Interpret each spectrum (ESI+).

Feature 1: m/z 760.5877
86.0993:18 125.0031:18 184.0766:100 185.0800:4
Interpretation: Composition C42H83NO8P+; not identified further. Class: Glycerophospholipids. Observed at 508 s.

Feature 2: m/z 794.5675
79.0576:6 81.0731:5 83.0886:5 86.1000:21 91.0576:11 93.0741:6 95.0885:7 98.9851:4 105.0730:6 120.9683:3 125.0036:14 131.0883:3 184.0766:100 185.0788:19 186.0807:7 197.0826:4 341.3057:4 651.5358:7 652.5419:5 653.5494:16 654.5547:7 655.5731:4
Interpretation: Composition C45H81NO8P+; not identified further. Observed at 520 s.
Fragment ions: 653.5494 C43H73O4+; 652.5419 C39H75NO4P+

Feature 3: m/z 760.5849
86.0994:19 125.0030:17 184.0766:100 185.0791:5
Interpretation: Composition C42H83NO8P+; not identified further. Class: Glycerophospholipids. Observed at 500 s.

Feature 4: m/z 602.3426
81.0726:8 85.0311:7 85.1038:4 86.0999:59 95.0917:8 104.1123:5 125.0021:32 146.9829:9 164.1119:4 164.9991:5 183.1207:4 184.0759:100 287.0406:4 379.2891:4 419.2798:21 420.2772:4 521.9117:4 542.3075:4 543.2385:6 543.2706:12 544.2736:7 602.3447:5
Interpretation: Composition C28H54NNaO9P+; not identified further. Class: Glycerophospholipids. This ion alone may not settle the call. Observed at 527 s.
Fragment ions: 602.3447 C28H54NNaO9P+ (precursor); 543.2706 C25H45NaO9P+ (loss of C3H9N); 419.2798 C25H39O5+

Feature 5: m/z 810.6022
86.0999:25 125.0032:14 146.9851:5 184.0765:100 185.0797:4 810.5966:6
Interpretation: C46H85NO8P+; most likely C46H84NO8P as [M+H]+. No structure assigned. Class: Glycerophospholipids. Observed at 518 s.
Fragment ions: 810.5966 C46H85NO8P+ (precursor); 146.9851 C4H4O4P+

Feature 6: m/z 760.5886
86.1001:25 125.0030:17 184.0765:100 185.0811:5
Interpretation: Composition C42H83NO8P+; not identified further. Class: Glycerophospholipids. Observed at 493 s.

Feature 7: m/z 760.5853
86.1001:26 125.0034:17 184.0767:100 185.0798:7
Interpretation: Composition C42H83NO8P+; not identified further. Class: Glycerophospholipids. Observed at 507 s.

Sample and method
Organism or sample type: Mus musculus
MS platform: maXis
Health: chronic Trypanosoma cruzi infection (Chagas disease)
Material: heart tissue
Data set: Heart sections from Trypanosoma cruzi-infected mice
